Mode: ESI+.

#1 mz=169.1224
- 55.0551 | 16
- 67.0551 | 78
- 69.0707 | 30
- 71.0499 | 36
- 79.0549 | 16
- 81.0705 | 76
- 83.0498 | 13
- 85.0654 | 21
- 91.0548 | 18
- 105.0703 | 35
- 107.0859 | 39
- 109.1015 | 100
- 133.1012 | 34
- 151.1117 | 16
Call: Ion formula C10H17O2+; adduct and structure open. Collision energy 27.5.
Peak formulas, by exact mass: 151.1117 C10H15O+ (loss of H2O) | 133.1012 C10H13+ (loss of 2 H2O) | 109.1015 C8H13+ (loss of C2H4O2) | 107.0859 C8H11+ (loss of C2H6O2) | 105.0703 C8H9+ (loss of C2H8O2) | 91.0548 C7H7+ (loss of C3H10O2) | 85.0654 C5H9O+ (loss of C5H8O) | 83.0498 C5H7O+ (loss of C5H10O) | 81.0705 C6H9+ (loss of C4H8O2) | 79.0549 C6H7+ (loss of C4H10O2) | 71.0499 C4H7O+ (loss of C6H10O) | 69.0707 C5H9+ (loss of C5H8O2) | 67.0551 C5H7+ (loss of C5H10O2) | 55.0551 C4H7+ (loss of C6H10O2)

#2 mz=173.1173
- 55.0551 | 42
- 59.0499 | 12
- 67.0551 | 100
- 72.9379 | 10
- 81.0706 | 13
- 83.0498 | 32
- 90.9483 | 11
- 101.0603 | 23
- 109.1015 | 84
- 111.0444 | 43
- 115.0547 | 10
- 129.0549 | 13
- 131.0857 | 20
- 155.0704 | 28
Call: C9H17O3+; most likely C9H16O3 as [M+H]+. No structure assigned. Collision energy 27.5.
Peak formulas, by exact mass: 129.0549 C6H9O3+ (loss of C3H8) | 111.0444 C6H7O2+ (loss of C3H10O) | 109.1015 C8H13+ (loss of CH2O2 + H2O) | 101.0603 C5H9O2+ (loss of C4H8O) | 83.0498 C5H7O+ (loss of C4H10O2) | 81.0706 C6H9+ (loss of C3H8O3) | 67.0551 C5H7+ (loss of C4H10O3) | 59.0499 C3H7O+ (loss of C6H10O2) | 55.0551 C4H7+ (loss of C5H10O3)

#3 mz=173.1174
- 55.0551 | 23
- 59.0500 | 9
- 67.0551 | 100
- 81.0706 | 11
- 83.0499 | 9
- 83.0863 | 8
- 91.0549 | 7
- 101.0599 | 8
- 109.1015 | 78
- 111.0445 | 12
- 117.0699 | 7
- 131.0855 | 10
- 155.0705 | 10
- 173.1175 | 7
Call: C9H17O3+; most likely C9H16O3 as [M+H]+. No structure assigned. Collision energy 27.5.
Peak formulas, by exact mass: 173.1175 C9H17O3+ (precursor) | 111.0445 C6H7O2+ (loss of C3H10O) | 109.1015 C8H13+ (loss of CH2O2 + H2O) | 101.0599 C5H9O2+ (loss of C4H8O) | 91.0549 C7H7+ (loss of C2H10O3) | 83.0863 C6H11+ (loss of C3H6O3) | 83.0499 C5H7O+ (loss of C4H10O2) | 81.0706 C6H9+ (loss of C3H8O3) | 67.0551 C5H7+ (loss of C4H10O3) | 59.0500 C3H7O+ (loss of C6H10O2) | 55.0551 C4H7+ (loss of C5H10O3)
Chance of each structure for C9H16O3 [M+H]+: FA 9:1+1O, O=CCCCCCCCC(=O)O: 14% | none of these: 86%

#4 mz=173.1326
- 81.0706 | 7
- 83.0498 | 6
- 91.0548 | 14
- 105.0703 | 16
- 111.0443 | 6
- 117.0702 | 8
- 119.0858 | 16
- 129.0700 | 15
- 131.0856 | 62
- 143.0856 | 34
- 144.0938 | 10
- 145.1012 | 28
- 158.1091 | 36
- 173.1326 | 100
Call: Ion formula C13H17+; adduct and structure open. Collision energy 27.5.
Peak formulas, by exact mass: 173.1326 C13H17+ (precursor) | 158.1091 C12H14+• | 145.1012 C11H13+ (loss of C2H4) | 144.0938 C11H12+• | 143.0856 C11H11+ (loss of C2H6) | 131.0856 C10H11+ (loss of C3H6) | 129.0700 C10H9+ (loss of C3H8) | 119.0858 C9H11+ (loss of C4H6) | 117.0702 C9H9+ (loss of C4H8) | 105.0703 C8H9+ (loss of C5H8) | 91.0548 C7H7+ (loss of C6H10) | 81.0706 C6H9+ (loss of C7H8)

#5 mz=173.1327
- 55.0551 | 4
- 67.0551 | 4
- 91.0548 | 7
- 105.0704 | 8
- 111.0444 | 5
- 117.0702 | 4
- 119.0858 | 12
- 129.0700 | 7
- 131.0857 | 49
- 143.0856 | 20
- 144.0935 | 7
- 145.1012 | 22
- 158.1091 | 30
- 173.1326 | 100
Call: Ion formula C13H17+; adduct and structure open. Collision energy 27.5.
Peak formulas, by exact mass: 173.1326 C13H17+ (precursor) | 158.1091 C12H14+• | 145.1012 C11H13+ (loss of C2H4) | 144.0935 C11H12+• | 143.0856 C11H11+ (loss of C2H6) | 131.0857 C10H11+ (loss of C3H6) | 129.0700 C10H9+ (loss of C3H8) | 119.0858 C9H11+ (loss of C4H6) | 117.0702 C9H9+ (loss of C4H8) | 105.0704 C8H9+ (loss of C5H8) | 91.0548 C7H7+ (loss of C6H10) | 67.0551 C5H7+ (loss of C8H10) | 55.0551 C4H7+ (loss of C9H10)

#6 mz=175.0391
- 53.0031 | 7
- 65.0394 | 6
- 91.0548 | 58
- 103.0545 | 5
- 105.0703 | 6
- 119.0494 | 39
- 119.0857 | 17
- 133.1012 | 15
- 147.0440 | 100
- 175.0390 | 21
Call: Ion formula C10H7O3+; adduct and structure open. Collision energy 27.5.
Peak formulas, by exact mass: 175.0390 C10H7O3+ (precursor) | 147.0440 C9H7O2+ (loss of CO) | 119.0494 C8H7O+ (loss of C2O2) | 103.0545 C8H7+ (loss of C2O3) | 91.0548 C7H7+ (loss of C3O3) | 53.0031 C3HO+ (loss of C7H6O2)

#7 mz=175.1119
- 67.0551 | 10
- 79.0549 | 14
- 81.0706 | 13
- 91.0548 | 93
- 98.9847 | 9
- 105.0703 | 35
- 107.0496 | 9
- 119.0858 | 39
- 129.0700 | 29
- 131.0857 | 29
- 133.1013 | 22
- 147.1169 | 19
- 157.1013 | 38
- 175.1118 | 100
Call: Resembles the [M+H-2H2O]+ spectrum of Dihydrojasmonic Acid (CCCCCC1C(=O)CCC1CC(=O)O, m/z 177.1274); the precursor differs by -H2. Ion formula C12H15O+. The formula is firmer than the structure. Collision energy 27.5.
Peak formulas, by exact mass: 175.1118 C12H15O+ (precursor) | 157.1013 C12H13+ (loss of H2O) | 147.1169 C11H15+ (loss of CO) | 133.1013 C10H13+ (loss of C2H2O) | 131.0857 C10H11+ (loss of C2H4O) | 129.0700 C10H9+ (loss of C2H6O) | 119.0858 C9H11+ (loss of C3H4O) | 107.0496 C7H7O+ (loss of C5H8) | 105.0703 C8H9+ (loss of C4H6O) | 91.0548 C7H7+ (loss of C5H8O) | 81.0706 C6H9+ (loss of C6H6O) | 79.0549 C6H7+ (loss of C6H8O) | 67.0551 C5H7+ (loss of C7H8O)

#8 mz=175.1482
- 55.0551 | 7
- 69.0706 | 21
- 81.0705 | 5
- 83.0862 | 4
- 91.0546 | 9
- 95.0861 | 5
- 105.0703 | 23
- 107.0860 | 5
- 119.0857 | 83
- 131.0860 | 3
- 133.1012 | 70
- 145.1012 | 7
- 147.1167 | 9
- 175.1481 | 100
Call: Ion formula C13H19+; adduct and structure open. Collision energy 27.5.
Peak formulas, by exact mass: 175.1481 C13H19+ (precursor) | 147.1167 C11H15+ (loss of C2H4) | 145.1012 C11H13+ (loss of C2H6) | 133.1012 C10H13+ (loss of C3H6) | 131.0860 C10H11+ (loss of C3H8) | 119.0857 C9H11+ (loss of C4H8) | 107.0860 C8H11+ (loss of C5H8) | 105.0703 C8H9+ (loss of C5H10) | 95.0861 C7H11+ (loss of C6H8) | 91.0546 C7H7+ (loss of C6H12) | 83.0862 C6H11+ (loss of C7H8) | 81.0705 C6H9+ (loss of C7H10) | 69.0706 C5H9+ (loss of C8H10) | 55.0551 C4H7+ (loss of C9H12)
Chance of each structure for C13H20O [M+H-H2O]+: 2,5,5-trimethyl-1,3,6,7-tetrahydronaphthalen-2-ol, CC1(O)CC=C2C(=CCCC2(C)C)C1: 12% | CC1=CC2=CC(O)CC(C)(C)C2CC1 (in silico): 3% | none of these: 85%

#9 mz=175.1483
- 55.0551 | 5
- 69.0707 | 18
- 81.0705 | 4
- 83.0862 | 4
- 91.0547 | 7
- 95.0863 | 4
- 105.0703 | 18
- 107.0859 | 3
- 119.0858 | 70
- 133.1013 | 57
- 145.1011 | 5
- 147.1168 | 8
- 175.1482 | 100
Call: Ion formula C13H19+; adduct and structure open. Collision energy 27.5.
Peak formulas, by exact mass: 175.1482 C13H19+ (precursor) | 147.1168 C11H15+ (loss of C2H4) | 145.1011 C11H13+ (loss of C2H6) | 133.1013 C10H13+ (loss of C3H6) | 119.0858 C9H11+ (loss of C4H8) | 107.0859 C8H11+ (loss of C5H8) | 105.0703 C8H9+ (loss of C5H10) | 95.0863 C7H11+ (loss of C6H8) | 91.0547 C7H7+ (loss of C6H12) | 83.0862 C6H11+ (loss of C7H8) | 81.0705 C6H9+ (loss of C7H10) | 69.0707 C5H9+ (loss of C8H10) | 55.0551 C4H7+ (loss of C9H12)
Chance of each structure for C13H20O [M+H-H2O]+: 2,5,5-trimethyl-1,3,6,7-tetrahydronaphthalen-2-ol, CC1(O)CC=C2C(=CCCC2(C)C)C1: 12% | CC1=CC2=CC(O)CC(C)(C)C2CC1 (in silico): 3% | none of these: 85%

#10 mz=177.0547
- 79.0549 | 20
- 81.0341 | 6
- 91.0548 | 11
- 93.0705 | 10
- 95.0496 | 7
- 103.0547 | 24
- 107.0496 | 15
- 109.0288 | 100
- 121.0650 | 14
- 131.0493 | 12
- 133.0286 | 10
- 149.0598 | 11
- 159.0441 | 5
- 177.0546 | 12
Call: Ion formula C10H9O3+; adduct and structure open. Collision energy 27.5.
Peak formulas, by exact mass: 177.0546 C10H9O3+ (precursor) | 159.0441 C10H7O2+ (loss of H2O) | 149.0598 C9H9O2+ (loss of CO) | 133.0286 C8H5O2+ (loss of C2H4O) | 131.0493 C9H7O+ (loss of CH2O2) | 121.0650 C8H9O+ (loss of C2O2) | 109.0288 C6H5O2+ (loss of C4H4O) | 107.0496 C7H7O+ (loss of C3H2O2) | 103.0547 C8H7+ (loss of C2H2O3) | 95.0496 C6H7O+ (loss of C4H2O2) | 93.0705 C7H9+ (loss of C3O3) | 91.0548 C7H7+ (loss of C3H2O3) | 81.0341 C5H5O+ (loss of C5H4O2) | 79.0549 C6H7+ (loss of C4H2O3)

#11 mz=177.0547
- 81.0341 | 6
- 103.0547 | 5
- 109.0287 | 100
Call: Ion formula C10H9O3+; adduct and structure open. Collision energy 27.5.
Peak formulas, by exact mass: 109.0287 C6H5O2+ (loss of C4H4O) | 103.0547 C8H7+ (loss of C2H2O3) | 81.0341 C5H5O+ (loss of C5H4O2)

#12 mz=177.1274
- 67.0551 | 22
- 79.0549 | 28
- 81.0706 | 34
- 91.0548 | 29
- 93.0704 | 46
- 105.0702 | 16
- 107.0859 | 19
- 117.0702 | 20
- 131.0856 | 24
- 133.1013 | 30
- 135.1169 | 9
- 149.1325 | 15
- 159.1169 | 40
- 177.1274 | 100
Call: Ion formula C12H17O+; adduct and structure open. Collision energy 27.5.
Peak formulas, by exact mass: 177.1274 C12H17O+ (precursor) | 159.1169 C12H15+ (loss of H2O) | 149.1325 C11H17+ (loss of CO) | 135.1169 C10H15+ (loss of C2H2O) | 133.1013 C10H13+ (loss of C2H4O) | 131.0856 C10H11+ (loss of C2H6O) | 117.0702 C9H9+ (loss of C3H8O) | 107.0859 C8H11+ (loss of C4H6O) | 105.0702 C8H9+ (loss of C4H8O) | 93.0704 C7H9+ (loss of C5H8O) | 91.0548 C7H7+ (loss of C5H10O) | 81.0706 C6H9+ (loss of C6H8O) | 79.0549 C6H7+ (loss of C6H10O) | 67.0551 C5H7+ (loss of C7H10O)

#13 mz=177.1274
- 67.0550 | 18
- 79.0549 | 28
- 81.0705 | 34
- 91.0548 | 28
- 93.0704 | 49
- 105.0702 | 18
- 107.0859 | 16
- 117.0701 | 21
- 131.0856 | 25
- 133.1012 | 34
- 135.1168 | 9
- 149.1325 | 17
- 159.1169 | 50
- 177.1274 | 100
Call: Ion formula C12H17O+; adduct and structure open. Collision energy 27.5.
Peak formulas, by exact mass: 177.1274 C12H17O+ (precursor) | 159.1169 C12H15+ (loss of H2O) | 149.1325 C11H17+ (loss of CO) | 135.1168 C10H15+ (loss of C2H2O) | 133.1012 C10H13+ (loss of C2H4O) | 131.0856 C10H11+ (loss of C2H6O) | 117.0701 C9H9+ (loss of C3H8O) | 107.0859 C8H11+ (loss of C4H6O) | 105.0702 C8H9+ (loss of C4H8O) | 93.0704 C7H9+ (loss of C5H8O) | 91.0548 C7H7+ (loss of C5H10O) | 81.0705 C6H9+ (loss of C6H8O) | 79.0549 C6H7+ (loss of C6H10O) | 67.0550 C5H7+ (loss of C7H10O)

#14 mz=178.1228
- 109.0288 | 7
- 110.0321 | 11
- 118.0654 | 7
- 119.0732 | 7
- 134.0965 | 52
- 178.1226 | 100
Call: C11H16NO+; most likely C11H15NO as [M+H]+. No structure assigned. Collision energy 27.5.
Peak formulas, by exact mass: 178.1226 C11H16NO+ (precursor) | 134.0965 C9H12N+ (loss of C2H4O) | 119.0732 C8H9N+• | 118.0654 C8H8N+ (loss of C3H8O)

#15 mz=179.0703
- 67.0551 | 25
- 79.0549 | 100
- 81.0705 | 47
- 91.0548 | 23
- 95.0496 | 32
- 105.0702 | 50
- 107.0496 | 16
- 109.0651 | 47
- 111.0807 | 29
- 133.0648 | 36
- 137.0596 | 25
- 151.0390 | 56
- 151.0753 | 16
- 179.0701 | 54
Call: Ion formula C10H11O3+; adduct and structure open. Collision energy 27.5.
Peak formulas, by exact mass: 179.0701 C10H11O3+ (precursor) | 151.0753 C9H11O2+ (loss of CO) | 151.0390 C8H7O3+ (loss of C2H4) | 137.0596 C8H9O2+ (loss of C2H2O) | 133.0648 C9H9O+ (loss of CH2O2) | 109.0651 C7H9O+ (loss of C3H2O2) | 107.0496 C7H7O+ (loss of C3H4O2) | 105.0702 C8H9+ (loss of C2H2O3) | 95.0496 C6H7O+ (loss of C4H4O2) | 91.0548 C7H7+ (loss of C3H4O3) | 81.0705 C6H9+ (loss of C4H2O3) | 79.0549 C6H7+ (loss of C4H4O3) | 67.0551 C5H7+ (loss of C5H4O3)

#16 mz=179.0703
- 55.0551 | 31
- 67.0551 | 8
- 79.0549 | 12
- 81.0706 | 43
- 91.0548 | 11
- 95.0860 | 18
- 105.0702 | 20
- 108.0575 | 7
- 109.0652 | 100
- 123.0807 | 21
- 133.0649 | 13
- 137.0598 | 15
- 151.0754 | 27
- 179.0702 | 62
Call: Ion formula C10H11O3+; adduct and structure open. Collision energy 27.5.
Peak formulas, by exact mass: 179.0702 C10H11O3+ (precursor) | 151.0754 C9H11O2+ (loss of CO) | 137.0598 C8H9O2+ (loss of C2H2O) | 133.0649 C9H9O+ (loss of CH2O2) | 123.0807 C8H11O+ (loss of C2O2) | 109.0652 C7H9O+ (loss of C3H2O2) | 105.0702 C8H9+ (loss of C2H2O3) | 95.0860 C7H11+ (loss of C3O3) | 91.0548 C7H7+ (loss of C3H4O3) | 81.0706 C6H9+ (loss of C4H2O3) | 79.0549 C6H7+ (loss of C4H4O3) | 67.0551 C5H7+ (loss of C5H4O3) | 55.0551 C4H7+ (loss of C6H4O3)

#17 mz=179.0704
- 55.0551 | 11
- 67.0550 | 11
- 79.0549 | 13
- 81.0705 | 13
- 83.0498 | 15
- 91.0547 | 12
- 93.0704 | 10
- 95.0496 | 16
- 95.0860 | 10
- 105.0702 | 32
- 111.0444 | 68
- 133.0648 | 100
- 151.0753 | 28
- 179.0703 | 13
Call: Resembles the [M+H]+ spectrum of 2-(hydroxymethyl)benzoic acid (O=C(O)c1ccccc1CO, m/z 153.0546); the precursor differs by +C2H2. So [M+H]+ of C10H10O3. The formula is firmer than the structure. Collision energy 27.5.
Peak formulas, by exact mass: 179.0703 C10H11O3+ (precursor) | 151.0753 C9H11O2+ (loss of CO) | 133.0648 C9H9O+ (loss of CH2O2) | 111.0444 C6H7O2+ (loss of C4H4O) | 105.0702 C8H9+ (loss of C2H2O3) | 95.0860 C7H11+ (loss of C3O3) | 95.0496 C6H7O+ (loss of C4H4O2) | 93.0704 C7H9+ (loss of C3H2O3) | 91.0547 C7H7+ (loss of C3H4O3) | 83.0498 C5H7O+ (loss of C5H4O2) | 81.0705 C6H9+ (loss of C4H2O3) | 79.0549 C6H7+ (loss of C4H4O3) | 67.0550 C5H7+ (loss of C5H4O3) | 55.0551 C4H7+ (loss of C6H4O3)

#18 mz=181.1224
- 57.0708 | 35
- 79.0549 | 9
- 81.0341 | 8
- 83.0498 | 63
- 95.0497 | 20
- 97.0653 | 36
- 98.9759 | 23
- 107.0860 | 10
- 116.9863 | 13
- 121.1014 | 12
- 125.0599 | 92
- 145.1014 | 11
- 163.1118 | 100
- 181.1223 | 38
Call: C11H17O2+; most likely C11H16O2 as [M+H]+. No structure assigned. Collision energy 27.5.
Peak formulas, by exact mass: 181.1223 C11H17O2+ (precursor) | 163.1118 C11H15O+ (loss of H2O) | 145.1014 C11H13+ (loss of 2 H2O) | 125.0599 C7H9O2+ (loss of C4H8) | 121.1014 C9H13+ (loss of C2H4O2) | 107.0860 C8H11+ (loss of C3H6O2) | 97.0653 C6H9O+ (loss of C5H8O) | 95.0497 C6H7O+ (loss of C5H10O) | 83.0498 C5H7O+ (loss of C6H10O) | 81.0341 C5H5O+ (loss of C6H12O) | 79.0549 C6H7+ (loss of C5H10O2) | 57.0708 C4H9+ (loss of C7H8O2)

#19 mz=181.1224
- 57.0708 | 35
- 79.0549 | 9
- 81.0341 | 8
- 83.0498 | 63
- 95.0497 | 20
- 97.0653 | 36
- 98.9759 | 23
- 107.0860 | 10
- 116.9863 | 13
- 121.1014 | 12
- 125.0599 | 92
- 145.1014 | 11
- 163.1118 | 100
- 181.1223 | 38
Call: C11H17O2+; most likely C11H16O2 as [M+H]+. No structure assigned. Collision energy 27.5.
Peak formulas, by exact mass: 181.1223 C11H17O2+ (precursor) | 163.1118 C11H15O+ (loss of H2O) | 145.1014 C11H13+ (loss of 2 H2O) | 125.0599 C7H9O2+ (loss of C4H8) | 121.1014 C9H13+ (loss of C2H4O2) | 107.0860 C8H11+ (loss of C3H6O2) | 97.0653 C6H9O+ (loss of C5H8O) | 95.0497 C6H7O+ (loss of C5H10O) | 83.0498 C5H7O+ (loss of C6H10O) | 81.0341 C5H5O+ (loss of C6H12O) | 79.0549 C6H7+ (loss of C5H10O2) | 57.0708 C4H9+ (loss of C7H8O2)

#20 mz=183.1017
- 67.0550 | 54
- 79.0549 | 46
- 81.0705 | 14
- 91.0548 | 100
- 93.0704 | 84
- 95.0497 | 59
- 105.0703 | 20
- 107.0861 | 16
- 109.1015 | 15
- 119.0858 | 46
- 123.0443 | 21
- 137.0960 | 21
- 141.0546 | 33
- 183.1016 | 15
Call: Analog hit: Dihydroactinidiolide | CC1(C)CCCC2(C)OC(=O)C=C12 | [M+H]+ | delta +1.9793 | +O -CH2. Formula C10H14O3, [M+H]+. The formula is firmer than the structure. Collision energy 27.5.
Peak formulas, by exact mass: 183.1016 C10H15O3+ (precursor) | 141.0546 C7H9O3+ (loss of C3H6) | 137.0960 C9H13O+ (loss of CH2O2) | 123.0443 C7H7O2+ (loss of C3H8O) | 119.0858 C9H11+ (loss of CH2O2 + H2O) | 109.1015 C8H13+ (loss of C2H2O3) | 107.0861 C8H11+ (loss of C2H4O3) | 105.0703 C8H9+ (loss of C2H6O3) | 95.0497 C6H7O+ (loss of C4H8O2) | 93.0704 C7H9+ (loss of C3H6O3) | 91.0548 C7H7+ (loss of C3H8O3) | 81.0705 C6H9+ (loss of C4H6O3) | 79.0549 C6H7+ (loss of C4H8O3) | 67.0550 C5H7+ (loss of C5H8O3)

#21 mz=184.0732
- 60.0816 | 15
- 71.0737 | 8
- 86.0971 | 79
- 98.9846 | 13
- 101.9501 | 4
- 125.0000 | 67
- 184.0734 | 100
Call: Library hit: Phosphocholine; C5H15NO4P; [M]+; C[N+](C)(C)CCOP(=O)(O)O. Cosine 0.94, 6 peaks. Collision energy 27.5.
Peak formulas, by exact mass: 184.0734 C5H15NO4P+ (precursor) | 125.0000 C2H6O4P+ (loss of C3H9N) | 98.9846 H4O4P+ (loss of C5H11N) | 86.0971 C5H12N+ (loss of H3PO4) | 60.0816 C3H10N+ protonated trimethylamine

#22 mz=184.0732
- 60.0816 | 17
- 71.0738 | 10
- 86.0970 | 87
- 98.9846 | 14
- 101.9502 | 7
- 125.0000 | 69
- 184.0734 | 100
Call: C5H15NO4P, seen as [M]+. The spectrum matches Phosphocholine, C[N+](C)(C)CCOP(=O)(O)O (MSI level 2). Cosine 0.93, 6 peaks. Collision energy 27.5.
Peak formulas, by exact mass: 184.0734 C5H15NO4P+ (precursor) | 125.0000 C2H6O4P+ (loss of C3H9N) | 98.9846 H4O4P+ (loss of C5H11N) | 86.0970 C5H12N+ (loss of H3PO4) | 60.0816 C3H10N+ protonated trimethylamine

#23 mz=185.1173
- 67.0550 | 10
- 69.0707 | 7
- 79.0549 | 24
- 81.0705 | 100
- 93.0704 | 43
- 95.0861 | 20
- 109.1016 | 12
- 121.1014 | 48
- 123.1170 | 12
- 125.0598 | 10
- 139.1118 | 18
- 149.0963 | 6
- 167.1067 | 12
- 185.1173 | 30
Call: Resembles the [M+H]+ spectrum of Myrtenal (CC1(C)C2CC=C(C=O)C1C2, m/z 151.1117); the precursor differs by +H2O2. So [M+H]+ of C10H16O3. The formula is firmer than the structure. Collision energy 27.5.
Peak formulas, by exact mass: 185.1173 C10H17O3+ (precursor) | 167.1067 C10H15O2+ (loss of H2O) | 125.0598 C7H9O2+ (loss of C3H8O) | 123.1170 C9H15+ (loss of CH2O3) | 121.1014 C9H13+ (loss of CH2O2 + H2O) | 109.1016 C8H13+ (loss of C2H4O3) | 95.0861 C7H11+ (loss of C3H6O3) | 93.0704 C7H9+ (loss of C3H8O3) | 81.0705 C6H9+ (loss of C4H8O3) | 79.0549 C6H7+ (loss of C4H10O3) | 69.0707 C5H9+ (loss of C5H8O3) | 67.0550 C5H7+ (loss of C5H10O3)

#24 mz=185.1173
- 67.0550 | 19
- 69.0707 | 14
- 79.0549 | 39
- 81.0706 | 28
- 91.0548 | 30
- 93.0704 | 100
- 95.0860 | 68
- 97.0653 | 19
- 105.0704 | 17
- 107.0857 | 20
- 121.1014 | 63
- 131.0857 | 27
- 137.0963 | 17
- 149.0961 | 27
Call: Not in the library, but it fragments like Loliolide (CC1(C)CC(O)CC2(C)OC(=O)C=C12) offset by -12.0000 = -C. That gives C10H16O3 ([M+H]+). Treat the relationship as a lead only. Collision energy 27.5.
Peak formulas, by exact mass: 149.0961 C10H13O+ (loss of 2 H2O) | 137.0963 C9H13O+ (loss of CH4O2) | 131.0857 C10H11+ (loss of 3 H2O) | 121.1014 C9H13+ (loss of CH2O2 + H2O) | 107.0857 C8H11+ (loss of C2H6O3) | 105.0704 C8H9+ (loss of C2H8O3) | 97.0653 C6H9O+ (loss of C4H8O2) | 95.0860 C7H11+ (loss of C3H6O3) | 93.0704 C7H9+ (loss of C3H8O3) | 91.0548 C7H7+ (loss of C3H10O3) | 81.0706 C6H9+ (loss of C4H8O3) | 79.0549 C6H7+ (loss of C4H10O3) | 69.0707 C5H9+ (loss of C5H8O3) | 67.0550 C5H7+ (loss of C5H10O3)

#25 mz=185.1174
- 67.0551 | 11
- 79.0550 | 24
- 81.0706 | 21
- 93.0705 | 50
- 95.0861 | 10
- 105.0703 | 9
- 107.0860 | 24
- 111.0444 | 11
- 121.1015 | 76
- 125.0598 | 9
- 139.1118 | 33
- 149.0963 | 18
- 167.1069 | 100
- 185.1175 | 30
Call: Ion formula C10H17O3+; adduct and structure open. Collision energy 27.5.
Peak formulas, by exact mass: 185.1175 C10H17O3+ (precursor) | 167.1069 C10H15O2+ (loss of H2O) | 149.0963 C10H13O+ (loss of 2 H2O) | 139.1118 C9H15O+ (loss of CH2O2) | 125.0598 C7H9O2+ (loss of C3H8O) | 121.1015 C9H13+ (loss of CH2O2 + H2O) | 111.0444 C6H7O2+ (loss of C4H10O) | 107.0860 C8H11+ (loss of C2H6O3) | 105.0703 C8H9+ (loss of C2H8O3) | 95.0861 C7H11+ (loss of C3H6O3) | 93.0705 C7H9+ (loss of C3H8O3) | 81.0706 C6H9+ (loss of C4H8O3) | 79.0550 C6H7+ (loss of C4H10O3) | 67.0551 C5H7+ (loss of C5H10O3)

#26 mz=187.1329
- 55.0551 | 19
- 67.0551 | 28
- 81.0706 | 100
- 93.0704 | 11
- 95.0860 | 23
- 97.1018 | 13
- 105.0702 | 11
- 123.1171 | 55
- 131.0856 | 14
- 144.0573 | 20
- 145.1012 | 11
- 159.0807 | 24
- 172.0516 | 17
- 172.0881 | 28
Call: C10H19O3+; most likely C10H18O3 as [M+H]+. No structure assigned. Collision energy 27.5.
Peak formulas, by exact mass: 123.1171 C9H15+ (loss of CH2O2 + H2O) | 105.0702 C8H9+ (loss of C2H10O3) | 97.1018 C7H13+ (loss of C3H6O3) | 95.0860 C7H11+ (loss of C3H8O3) | 93.0704 C7H9+ (loss of C3H10O3) | 81.0706 C6H9+ (loss of C4H10O3) | 67.0551 C5H7+ (loss of C5H12O3) | 55.0551 C4H7+ (loss of C6H12O3)

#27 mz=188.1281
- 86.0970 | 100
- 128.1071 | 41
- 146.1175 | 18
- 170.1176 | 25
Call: C9H18NO3+; most likely C9H17NO3 as [M+H]+. No structure assigned. Likely class: Carboxylic acids and derivatives. Collision energy 27.5.
Peak formulas, by exact mass: 170.1176 C9H16NO2+ (loss of H2O) | 146.1175 C7H16NO2+ (loss of C2H2O) | 128.1071 C7H14NO+ (loss of C2H4O2) | 86.0970 C5H12N+ (loss of C4H6O3)

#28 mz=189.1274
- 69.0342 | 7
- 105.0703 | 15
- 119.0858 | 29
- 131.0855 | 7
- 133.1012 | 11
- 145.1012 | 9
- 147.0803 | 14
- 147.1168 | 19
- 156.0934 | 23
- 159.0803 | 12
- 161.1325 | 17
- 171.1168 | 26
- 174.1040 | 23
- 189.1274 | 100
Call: Ion formula C13H17O+; adduct and structure open. Collision energy 27.5.
Peak formulas, by exact mass: 189.1274 C13H17O+ (precursor) | 174.1040 C12H14O+• | 171.1168 C13H15+ (loss of H2O) | 161.1325 C12H17+ (loss of CO) | 159.0803 C11H11O+ (loss of C2H6) | 156.0934 C12H12+• | 147.1168 C11H15+ (loss of C2H2O) | 147.0803 C10H11O+ (loss of C3H6) | 145.1012 C11H13+ (loss of C2H4O) | 133.1012 C10H13+ (loss of C3H4O) | 131.0855 C10H11+ (loss of C3H6O) | 119.0858 C9H11+ (loss of C4H6O) | 105.0703 C8H9+ (loss of C5H8O) | 69.0342 C4H5O+ (loss of C9H12)

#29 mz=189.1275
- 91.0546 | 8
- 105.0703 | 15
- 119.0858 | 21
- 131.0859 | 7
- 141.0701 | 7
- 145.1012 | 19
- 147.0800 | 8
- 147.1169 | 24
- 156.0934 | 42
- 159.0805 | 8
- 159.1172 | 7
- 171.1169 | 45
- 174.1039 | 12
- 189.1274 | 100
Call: Ion formula C13H17O+; adduct and structure open. Collision energy 27.5.
Peak formulas, by exact mass: 189.1274 C13H17O+ (precursor) | 174.1039 C12H14O+• | 171.1169 C13H15+ (loss of H2O) | 159.1172 C12H15+ (loss of CH2O) | 159.0805 C11H11O+ (loss of C2H6) | 156.0934 C12H12+• | 147.1169 C11H15+ (loss of C2H2O) | 147.0800 C10H11O+ (loss of C3H6) | 145.1012 C11H13+ (loss of C2H4O) | 141.0701 C11H9+ (loss of C2H8O) | 131.0859 C10H11+ (loss of C3H6O) | 119.0858 C9H11+ (loss of C4H6O) | 105.0703 C8H9+ (loss of C5H8O) | 91.0546 C7H7+ (loss of C6H10O)

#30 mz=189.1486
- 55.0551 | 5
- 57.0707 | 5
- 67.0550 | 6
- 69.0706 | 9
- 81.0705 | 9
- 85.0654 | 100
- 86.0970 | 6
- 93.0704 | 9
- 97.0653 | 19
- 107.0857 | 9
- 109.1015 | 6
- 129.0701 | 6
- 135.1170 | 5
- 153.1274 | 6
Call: C10H21O3+; most likely C10H20O3 as [M+H]+. No structure assigned. Collision energy 27.5.
Peak formulas, by exact mass: 153.1274 C10H17O+ (loss of 2 H2O) | 135.1170 C10H15+ (loss of 3 H2O) | 109.1015 C8H13+ (loss of C2H8O3) | 107.0857 C8H11+ (loss of C2H10O3) | 97.0653 C6H9O+ (loss of C4H12O2) | 93.0704 C7H9+ (loss of C3H12O3) | 85.0654 C5H9O+ (loss of C5H12O2) | 81.0705 C6H9+ (loss of C4H12O3) | 69.0706 C5H9+ (loss of C5H12O3) | 67.0550 C5H7+ (loss of C5H14O3) | 57.0707 C4H9+ (loss of C6H12O3) | 55.0551 C4H7+ (loss of C6H14O3)
Chance of each structure for C10H20O3 [M+H]+: 3-Hydroxydecanoic acid, CCCCCCCC(O)CC(=O)O: 12% | none of these: 88%

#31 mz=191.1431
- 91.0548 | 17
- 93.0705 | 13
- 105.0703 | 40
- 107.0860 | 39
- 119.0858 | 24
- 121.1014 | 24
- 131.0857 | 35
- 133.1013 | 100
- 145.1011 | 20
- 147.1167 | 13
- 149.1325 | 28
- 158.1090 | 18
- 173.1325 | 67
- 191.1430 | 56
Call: Level 3: related to the [M+H-2H2O]+ ion of Dihydrojasmonic Acid, CCCCCC1C(=O)CCC1CC(=O)O, with +CH2 (+14.0157 Da). Ion formula C13H19O+. Suggests one more CH2 (methylated form or homolog). The scaffold is a hypothesis. Collision energy 27.5.
Peak formulas, by exact mass: 191.1430 C13H19O+ (precursor) | 173.1325 C13H17+ (loss of H2O) | 158.1090 C12H14+• | 149.1325 C11H17+ (loss of C2H2O) | 147.1167 C11H15+ (loss of C2H4O) | 145.1011 C11H13+ (loss of C2H6O) | 133.1013 C10H13+ (loss of C3H6O) | 131.0857 C10H11+ (loss of C3H8O) | 121.1014 C9H13+ (loss of C4H6O) | 119.0858 C9H11+ (loss of C4H8O) | 107.0860 C8H11+ (loss of C5H8O) | 105.0703 C8H9+ (loss of C5H10O) | 93.0705 C7H9+ (loss of C6H10O) | 91.0548 C7H7+ (loss of C6H12O)

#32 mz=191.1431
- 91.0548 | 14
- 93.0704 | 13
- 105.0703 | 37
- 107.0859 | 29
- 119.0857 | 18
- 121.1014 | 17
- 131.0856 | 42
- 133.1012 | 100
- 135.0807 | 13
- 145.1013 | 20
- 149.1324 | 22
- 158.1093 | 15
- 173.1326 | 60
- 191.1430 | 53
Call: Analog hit: Dihydrojasmonic Acid | CCCCCC1C(=O)CCC1CC(=O)O | [M+H-2H2O]+ | delta +14.0157 | +CH2. Ion formula C13H19O+. Reads as one more CH2 (methylated form or homolog). Treat the relationship as a lead only. Collision energy 27.5.
Peak formulas, by exact mass: 191.1430 C13H19O+ (precursor) | 173.1326 C13H17+ (loss of H2O) | 158.1093 C12H14+• | 149.1324 C11H17+ (loss of C2H2O) | 145.1013 C11H13+ (loss of C2H6O) | 135.0807 C9H11O+ (loss of C4H8) | 133.1012 C10H13+ (loss of C3H6O) | 131.0856 C10H11+ (loss of C3H8O) | 121.1014 C9H13+ (loss of C4H6O) | 119.0857 C9H11+ (loss of C4H8O) | 107.0859 C8H11+ (loss of C5H8O) | 105.0703 C8H9+ (loss of C5H10O) | 93.0704 C7H9+ (loss of C6H10O) | 91.0548 C7H7+ (loss of C6H12O)

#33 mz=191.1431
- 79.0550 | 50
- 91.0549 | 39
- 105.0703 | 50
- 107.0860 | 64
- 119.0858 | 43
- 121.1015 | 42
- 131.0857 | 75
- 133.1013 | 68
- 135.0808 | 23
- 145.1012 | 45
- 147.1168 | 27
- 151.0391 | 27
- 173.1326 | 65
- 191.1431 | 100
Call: Ion formula C13H19O+; adduct and structure open. Collision energy 27.5.
Peak formulas, by exact mass: 191.1431 C13H19O+ (precursor) | 173.1326 C13H17+ (loss of H2O) | 147.1168 C11H15+ (loss of C2H4O) | 145.1012 C11H13+ (loss of C2H6O) | 135.0808 C9H11O+ (loss of C4H8) | 133.1013 C10H13+ (loss of C3H6O) | 131.0857 C10H11+ (loss of C3H8O) | 121.1015 C9H13+ (loss of C4H6O) | 119.0858 C9H11+ (loss of C4H8O) | 107.0860 C8H11+ (loss of C5H8O) | 105.0703 C8H9+ (loss of C5H10O) | 91.0549 C7H7+ (loss of C6H12O) | 79.0550 C6H7+ (loss of C7H12O)
